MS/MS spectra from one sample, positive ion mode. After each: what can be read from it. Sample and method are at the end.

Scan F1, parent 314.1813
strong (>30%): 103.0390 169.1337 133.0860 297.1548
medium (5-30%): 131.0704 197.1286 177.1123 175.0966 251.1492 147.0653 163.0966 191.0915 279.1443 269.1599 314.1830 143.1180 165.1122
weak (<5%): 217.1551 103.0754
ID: Ion C12H28NO8+, likely [M+NH4]+ of C12H24O8; structure open. Observed at 1.7 min.
Peaks:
103.0390 C4H7O3+
103.0754 C5H11O2+
131.0704 C6H11O3+
133.0860 C6H13O3+
147.0653 C6H11O4+
163.0966 C7H15O4+
165.1122 C7H17O4+
177.1123 C8H17O4+
251.1492 C11H23O6+ (loss of CH5NO2)
269.1599 C11H25O7+ (loss of CH3NO)
279.1443 C12H23O7+ (loss of H2O + NH3)
297.1548 C12H25O8+ (loss of NH3)
314.1830 C12H28NO8+ (precursor)

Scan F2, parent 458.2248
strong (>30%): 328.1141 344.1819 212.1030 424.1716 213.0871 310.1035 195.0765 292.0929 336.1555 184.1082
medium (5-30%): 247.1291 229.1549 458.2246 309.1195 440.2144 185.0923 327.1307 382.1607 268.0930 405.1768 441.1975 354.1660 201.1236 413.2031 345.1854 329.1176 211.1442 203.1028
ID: Ion C19H32N5O8+, likely [M+H]+ of C19H31N5O8; structure open. Observed at 1.8 min.
Peaks:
184.1082 C8H14N3O2+
185.0923 C8H13N2O3+
195.0765 C9H11N2O3+
201.1236 C9H17N2O3+
203.1028 C8H15N2O4+
211.1442 C11H19N2O2+
212.1030 C9H14N3O3+
213.0871 C9H13N2O4+
229.1549 C11H21N2O3+
247.1291 C10H19N2O5+
268.0930 C11H14N3O5+
309.1195 C13H17N4O5+
310.1035 C13H16N3O6+
327.1307 C13H19N4O6+
328.1141 C13H18N3O7+
336.1555 C16H22N3O5+
344.1819 C15H26N3O6+
354.1660 C16H24N3O6+
382.1607 C17H24N3O7+ (loss of C2H8N2O)
405.1768 C19H25N4O6+ (loss of 2 H2O + NH3)
413.2031 C18H29N4O7+ (loss of CH3NO)
440.2144 C19H30N5O7+ (loss of H2O)
441.1975 C19H29N4O8+ (loss of NH3)
458.2246 C19H32N5O8+ (precursor)

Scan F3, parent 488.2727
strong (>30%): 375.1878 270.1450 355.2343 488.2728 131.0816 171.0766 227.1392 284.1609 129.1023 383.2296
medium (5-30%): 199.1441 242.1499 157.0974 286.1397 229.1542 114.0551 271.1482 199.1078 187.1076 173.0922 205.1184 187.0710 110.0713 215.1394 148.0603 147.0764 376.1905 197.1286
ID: Ion C21H38N5O8+, likely [M+H]+ of C21H37N5O8; structure open. Class: Polypeptides. Observed at 1.8 min.
Peaks:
110.0713 C5H8N3+
114.0551 C5H8NO2+
129.1023 C6H13N2O+
131.0816 C5H11N2O2+
147.0764 C5H11N2O3+
148.0603 C5H10NO4+
157.0974 C7H13N2O2+
171.0766 C7H11N2O3+
173.0922 C7H13N2O3+
187.0710 C7H11N2O4+
187.1076 C8H15N2O3+
197.1286 C10H17N2O2+
199.1078 C9H15N2O3+
199.1441 C10H19N2O2+
205.1184 C8H17N2O4+
215.1394 C10H19N2O3+
227.1392 C11H19N2O3+
229.1542 C11H21N2O3+
242.1499 C11H20N3O3+
270.1450 C12H20N3O4+
284.1609 C13H22N3O4+
286.1397 C12H20N3O5+
375.1878 C15H27N4O7+
383.2296 C18H31N4O5+
488.2728 C21H38N5O8+ (precursor)

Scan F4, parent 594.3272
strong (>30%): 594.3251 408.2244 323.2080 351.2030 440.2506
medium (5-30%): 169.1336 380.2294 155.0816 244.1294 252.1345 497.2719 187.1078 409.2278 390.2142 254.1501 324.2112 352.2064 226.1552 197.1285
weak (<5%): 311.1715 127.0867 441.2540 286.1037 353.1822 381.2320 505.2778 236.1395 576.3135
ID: Ion C27H44N7O8+, likely [M+H]+ of C27H43N7O8; structure open. Class: Polypeptides. Observed at 1.8 min.
Peaks:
127.0867 C6H11N2O+
155.0816 C7H11N2O2+
169.1336 C9H17N2O+
187.1078 C8H15N2O3+
197.1285 C10H17N2O2+
226.1552 C11H20N3O2+
236.1395 C12H18N3O2+
244.1294 C10H18N3O4+
252.1345 C12H18N3O3+
254.1501 C12H20N3O3+
286.1037 C11H16N3O6+
353.1822 C16H25N4O5+
408.2244 C19H30N5O5+
440.2506 C20H34N5O6+
497.2719 C22H37N6O7+ (loss of C5H7NO)
505.2778 C24H37N6O6+ (loss of C3H7NO2)
576.3135 C27H42N7O7+ (loss of H2O)
594.3251 C27H44N7O8+ (precursor)

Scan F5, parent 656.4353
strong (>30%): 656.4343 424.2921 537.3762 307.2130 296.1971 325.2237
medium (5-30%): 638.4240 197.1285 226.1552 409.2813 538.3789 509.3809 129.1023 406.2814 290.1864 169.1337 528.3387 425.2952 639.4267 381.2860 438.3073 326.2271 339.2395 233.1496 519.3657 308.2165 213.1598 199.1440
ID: Ion C31H58N7O8+, likely [M+H]+ of C31H57N7O8; structure open. Observed at 1.8 min.
Peaks:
129.1023 C6H13N2O+
169.1337 C9H17N2O+
197.1285 C10H17N2O2+
199.1440 C10H19N2O2+
213.1598 C11H21N2O2+
226.1552 C11H20N3O2+
233.1496 C10H21N2O4+
290.1864 C16H24N3O2+
296.1971 C15H26N3O3+
339.2395 C17H31N4O3+
528.3387 C25H46N5O7+
537.3762 C27H49N6O5+
638.4240 C31H56N7O7+ (loss of H2O)
656.4343 C31H58N7O8+ (precursor)

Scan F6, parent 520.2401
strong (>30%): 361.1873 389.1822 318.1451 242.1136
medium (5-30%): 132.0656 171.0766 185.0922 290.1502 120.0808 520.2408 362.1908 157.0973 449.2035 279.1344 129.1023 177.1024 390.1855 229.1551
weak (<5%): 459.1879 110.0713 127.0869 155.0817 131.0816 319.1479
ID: Ion C24H34N5O8+, likely [M+H]+ of C24H33N5O8; structure open. Class: Carboxylic acids and derivatives. Observed at 1.8 min.
Peaks:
110.0713 C5H8N3+
120.0808 C8H10N+
127.0869 C6H11N2O+
129.1023 C6H13N2O+
131.0816 C5H11N2O2+
132.0656 C5H10NO3+
155.0817 C7H11N2O2+
157.0973 C7H13N2O2+
171.0766 C7H11N2O3+
177.1024 C10H13N2O+
185.0922 C8H13N2O3+
229.1551 C11H21N2O3+
242.1136 C10H16N3O4+
279.1344 C14H19N2O4+
290.1502 C15H20N3O3+
318.1451 C16H20N3O4+
389.1822 C19H25N4O5+
449.2035 C21H29N4O7+ (loss of C3H5NO)
459.1879 C22H27N4O7+ (loss of C2H7NO)
520.2408 C24H34N5O8+ (precursor)
Candidates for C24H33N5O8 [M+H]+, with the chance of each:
0.17 CC(N)C(=O)N1CC(O)CC1C(=O)NCC(=O)NC(Cc1ccccc1)C(=O)N1CC(O)CC1C(=O)O (in silico)
0.83 none of these

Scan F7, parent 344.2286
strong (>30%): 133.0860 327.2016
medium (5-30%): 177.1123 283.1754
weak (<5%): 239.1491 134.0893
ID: heptaethylene glycol, OCCOCCOCCOCCOCCOCCOCCO; C14H30O8, [M+NH4]+. No standard was run. Class: Organooxygen compounds. Observed at 2.0 min.
Peaks:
133.0860 C6H13O3+ (*CCOCCOCCO)
177.1123 C8H17O4+ (*CCOCCOCCOCCO)
239.1491 C10H23O6+ (*OCCOCCOCCOCCOCCO)
283.1754 C12H27O7+ (*OCCOCCOCCOCCOCCOCCO)
327.2016 C14H31O8+ (loss of NH3)
Candidates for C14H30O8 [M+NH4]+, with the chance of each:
0.99 heptaethylene glycol, OCCOCCOCCOCCOCCOCCOCCO
0.01 none of these

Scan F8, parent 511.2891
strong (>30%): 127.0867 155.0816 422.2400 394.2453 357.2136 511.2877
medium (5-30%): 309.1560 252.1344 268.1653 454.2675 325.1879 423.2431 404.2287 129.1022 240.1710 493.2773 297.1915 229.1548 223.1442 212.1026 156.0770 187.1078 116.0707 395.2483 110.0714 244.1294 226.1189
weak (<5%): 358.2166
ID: Ion C23H39N6O7+, likely [M+H]+ of C23H38N6O7; structure open. Class: Polypeptides. Observed at 2.0 min.
Peaks:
110.0714 C5H8N3+
116.0707 C5H10NO2+
127.0867 C6H11N2O+
129.1022 C6H13N2O+
155.0816 C7H11N2O2+
156.0770 C6H10N3O2+
187.1078 C8H15N2O3+
212.1026 C9H14N3O3+
223.1442 C12H19N2O2+
226.1189 C10H16N3O3+
229.1548 C11H21N2O3+
240.1710 C12H22N3O2+
244.1294 C10H18N3O4+
252.1344 C12H18N3O3+
268.1653 C13H22N3O3+
309.1560 C14H21N4O4+
325.1879 C15H25N4O4+
357.2136 C16H29N4O5+
394.2453 C19H32N5O4+
404.2287 C20H30N5O4+
422.2400 C20H32N5O5+ (loss of C3H7NO2)
454.2675 C21H36N5O6+ (loss of C2H3NO)
493.2773 C23H37N6O6+ (loss of H2O)
511.2877 C23H39N6O7+ (precursor)

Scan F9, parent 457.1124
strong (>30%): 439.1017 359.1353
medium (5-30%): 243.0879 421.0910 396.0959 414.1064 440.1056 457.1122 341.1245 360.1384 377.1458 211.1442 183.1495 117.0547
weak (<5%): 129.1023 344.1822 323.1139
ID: [M+H]+ of C17H21N4O9P. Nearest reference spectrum flavin mononucleotide, Cc1cc2nc3c(O)nc(=O)nc-3n(CC(O)C(O)C(O)COP(=O)(O)O)c2cc1C; the fit is partial, so an isomer is as likely. (Flavin nucleotides). Observed at 2.1 min.
Peaks:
243.0879 C12H11N4O2+
359.1353 C17H19N4O5+ (loss of H3PO4)
396.0959 C16H19N3O7P+ (loss of CH3NO2)
421.0910 C17H18N4O7P+ (loss of 2 H2O)
439.1017 C17H20N4O8P+ (loss of H2O)
457.1122 C17H22N4O9P+ (precursor)

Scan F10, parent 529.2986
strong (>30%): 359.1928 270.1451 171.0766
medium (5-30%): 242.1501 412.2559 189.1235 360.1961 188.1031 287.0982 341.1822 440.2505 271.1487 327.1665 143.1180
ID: Ion C23H41N6O8+, likely [M+H]+ of C23H40N6O8; structure open. Observed at 2.2 min.
Peaks:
143.1180 C7H15N2O+
171.0766 C7H11N2O3+
188.1031 C7H14N3O3+
189.1235 C8H17N2O3+
242.1501 C11H20N3O3+
270.1451 C12H20N3O4+
287.0982 C10H15N4O6+
327.1665 C14H23N4O5+
341.1822 C15H25N4O5+
359.1928 C15H27N4O6+
412.2559 C19H34N5O5+
440.2505 C20H34N5O6+ (loss of C3H7NO2)

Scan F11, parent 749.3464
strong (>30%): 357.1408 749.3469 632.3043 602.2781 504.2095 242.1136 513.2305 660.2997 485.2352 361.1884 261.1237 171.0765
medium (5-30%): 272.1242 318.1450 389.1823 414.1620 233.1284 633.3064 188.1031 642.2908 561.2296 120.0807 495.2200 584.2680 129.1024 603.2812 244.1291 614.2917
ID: Ion C33H49N8O12+, likely [M+H]+ of C33H48N8O12; structure open. Observed at 2.4 min.
Peaks:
120.0807 C8H10N+
129.1024 C6H13N2O+
171.0765 C7H11N2O3+
188.1031 C7H14N3O3+
233.1284 C13H17N2O2+
242.1136 C10H16N3O4+
244.1291 C10H18N3O4+
261.1237 C14H17N2O3+
272.1242 C11H18N3O5+
318.1450 C16H20N3O4+
513.2305 C21H33N6O9+
561.2296 C25H33N6O9+
584.2680 C24H38N7O10+
602.2781 C24H40N7O11+
632.3043 C29H42N7O9+
660.2997 C30H42N7O10+ (loss of C3H7NO2)
749.3469 C33H49N8O12+ (precursor)

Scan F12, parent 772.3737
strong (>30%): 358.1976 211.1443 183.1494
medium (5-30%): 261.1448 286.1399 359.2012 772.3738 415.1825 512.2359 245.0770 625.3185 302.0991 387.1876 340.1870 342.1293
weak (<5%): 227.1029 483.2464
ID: Ion C33H54N7O14+, likely [M+H]+ of C33H53N7O14; structure open. Class: Polypeptides. Observed at 2.4 min.
Peaks:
183.1494 C10H19N2O+
211.1443 C11H19N2O2+
227.1029 C10H15N2O4+
245.0770 C9H13N2O6+
261.1448 C11H21N2O5+
286.1399 C12H20N3O5+
483.2464 C22H35N4O8+
772.3738 C33H54N7O14+ (precursor)

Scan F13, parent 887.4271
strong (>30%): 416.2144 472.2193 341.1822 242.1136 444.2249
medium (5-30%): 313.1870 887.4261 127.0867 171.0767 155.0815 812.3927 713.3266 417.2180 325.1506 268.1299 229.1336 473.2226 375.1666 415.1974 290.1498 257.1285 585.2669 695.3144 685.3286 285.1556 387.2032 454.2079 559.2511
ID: Ion C40H59N10O13+, likely [M+H]+ of C40H58N10O13; structure open. Observed at 2.5 min.
Peaks:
127.0867 C6H11N2O+
155.0815 C7H11N2O2+
171.0767 C7H11N2O3+
229.1336 C14H17N2O+
242.1136 C10H16N3O4+
257.1285 C15H17N2O2+
290.1498 C15H20N3O3+
812.3927 C38H54N9O11+ (loss of C2H5NO2)
887.4261 C40H59N10O13+ (precursor)

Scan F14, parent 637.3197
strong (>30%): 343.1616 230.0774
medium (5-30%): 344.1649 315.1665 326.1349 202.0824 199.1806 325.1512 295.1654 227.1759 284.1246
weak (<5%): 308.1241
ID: Ion C29H45N6O10+, likely [M+H]+ of C29H44N6O10; structure open. Observed at 2.8 min.
Peaks:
199.1806 C11H23N2O+
202.0824 C7H12N3O4+
227.1759 C12H23N2O2+
230.0774 C8H12N3O5+
284.1246 C12H18N3O5+
295.1654 C15H23N2O4+
308.1241 C14H18N3O5+
325.1512 C14H21N4O5+
326.1349 C14H20N3O6+

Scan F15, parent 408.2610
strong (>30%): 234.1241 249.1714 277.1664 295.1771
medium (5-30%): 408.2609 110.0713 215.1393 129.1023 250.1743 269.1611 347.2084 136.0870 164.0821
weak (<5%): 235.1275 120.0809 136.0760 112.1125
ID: Ion C20H34N5O4+, likely [M+H]+ of C20H33N5O4; structure open. Observed at 2.9 min.
Peaks:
110.0713 C5H8N3+
112.1125 C7H14N+
120.0809 C8H10N+
129.1023 C6H13N2O+
136.0760 C8H10NO+
136.0870 C7H10N3+
164.0821 C8H10N3O+
215.1393 C10H19N2O3+
234.1241 C12H16N3O2+
249.1714 C13H21N4O+
269.1611 C12H21N4O3+
277.1664 C14H21N4O2+
295.1771 C14H23N4O3+
347.2084 C18H27N4O3+ (loss of C2H7NO)
408.2609 C20H34N5O4+ (precursor)

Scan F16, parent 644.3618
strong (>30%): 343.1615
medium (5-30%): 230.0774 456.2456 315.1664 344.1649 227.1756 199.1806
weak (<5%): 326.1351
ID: Ion C28H50N7O10+, likely [M+H]+ of C28H49N7O10; structure open. Observed at 3.1 min.
Peaks:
199.1806 C11H23N2O+
227.1756 C12H23N2O2+
230.0774 C8H12N3O5+
456.2456 C20H34N5O7+

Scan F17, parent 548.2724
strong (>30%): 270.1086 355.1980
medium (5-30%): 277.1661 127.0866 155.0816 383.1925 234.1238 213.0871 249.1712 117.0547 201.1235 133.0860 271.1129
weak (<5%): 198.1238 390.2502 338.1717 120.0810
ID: Ion C26H38N5O8+, likely [M+H]+ of C26H37N5O8; structure open. Class: Polypeptides. Observed at 3.2 min.
Peaks:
117.0547 C5H9O3+
120.0810 C8H10N+
127.0866 C6H11N2O+
133.0860 C6H13O3+
155.0816 C7H11N2O2+
198.1238 C9H16N3O2+
201.1235 C9H17N2O3+
213.0871 C9H13N2O4+
234.1238 C12H16N3O2+
249.1712 C13H21N4O+
270.1086 C11H16N3O5+
277.1661 C14H21N4O2+
338.1717 C16H24N3O5+
355.1980 C16H27N4O5+
383.1925 C17H27N4O6+

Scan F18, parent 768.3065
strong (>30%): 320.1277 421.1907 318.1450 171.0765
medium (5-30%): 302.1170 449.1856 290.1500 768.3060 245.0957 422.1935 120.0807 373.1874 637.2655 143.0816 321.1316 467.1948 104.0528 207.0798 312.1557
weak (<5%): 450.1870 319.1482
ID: Ion C33H50N7O10S2+, likely [M+H]+ of C33H49N7O10S2; structure open. Observed at 3.2 min.
Peaks:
104.0528 C4H10NS+
120.0807 C8H10N+
143.0816 C6H11N2O2+
171.0765 C7H11N2O3+
290.1500 C15H20N3O3+
768.3060 C33H50N7O10S2+ (precursor)
Candidates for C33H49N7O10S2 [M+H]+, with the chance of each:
0.13 CSCCC(N)C(=O)N1CC(O)CC1C(=O)NCC(=O)NC(Cc1ccccc1)C(=O)N1CC(O)CC1C(=O)NCC(=O)NC(CCSC)C(=O)O (in silico)
0.87 none of these

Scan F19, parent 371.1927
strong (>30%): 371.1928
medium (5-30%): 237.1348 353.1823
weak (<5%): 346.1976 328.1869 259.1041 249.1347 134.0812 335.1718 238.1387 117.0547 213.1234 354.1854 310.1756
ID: Ion C16H27N4O6+, likely [M+H]+ of C16H26N4O6; structure open. Observed at 3.6 min.
Peaks:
117.0547 C5H9O3+
134.0812 C5H12NO3+
213.1234 C10H17N2O3+
237.1348 C11H17N4O2+
249.1347 C12H17N4O2+
259.1041 C9H15N4O5+
310.1756 C15H24N3O4+ (loss of CH3NO2)
328.1869 C15H26N3O5+ (loss of HNCO)
335.1718 C16H23N4O4+ (loss of 2 H2O)
353.1823 C16H25N4O5+ (loss of H2O)
371.1928 C16H27N4O6+ (precursor)

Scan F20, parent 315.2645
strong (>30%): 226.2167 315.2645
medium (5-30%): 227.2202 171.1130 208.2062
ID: Ion formula probably C17H35N2O3+. Observed at 3.7 min.
Peaks:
171.1130 C8H15N2O2+
208.2062 C14H26N+
226.2167 C14H28NO+ (loss of C3H7NO2)
315.2645 C17H35N2O3+ (precursor)

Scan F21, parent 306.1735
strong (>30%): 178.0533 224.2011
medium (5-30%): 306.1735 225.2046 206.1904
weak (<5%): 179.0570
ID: Ion formula probably C14H28NO4S+. Observed at 3.7 min.
Peaks:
178.0533 C6H12NO3S+
206.1904 C14H24N+ (loss of H4O4S)
224.2011 C14H26NO+ (loss of H2O3S)
306.1735 C14H28NO4S+ (precursor)

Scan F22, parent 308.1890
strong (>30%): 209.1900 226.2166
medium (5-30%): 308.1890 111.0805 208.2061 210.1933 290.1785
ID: Ion C14H30NO4S+, likely [M+H]+ of C14H29NO4S; structure open. Observed at 3.8 min.
Peaks:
111.0805 C7H11O+
208.2061 C14H26N+ (loss of H4O4S)
209.1900 C14H25O+ (loss of H5NO3S)
226.2166 C14H28NO+ (loss of H2O3S)
290.1785 C14H28NO3S+ (loss of H2O)
308.1890 C14H30NO4S+ (precursor)

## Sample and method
Sample origin: Pseudomonas sp. GM24
Mass spectrometer: Q Exactive
Run details: medium: R2A; extract: methanol-water (1:1); method: C18 reverse phase, positive mode, Q Exactive; material: culture supernatant; strain: Pseudomonas sp. GM24
Project: Populus trees 153 microbial isolates
Keywords: Populus tree, Plant-microbiome
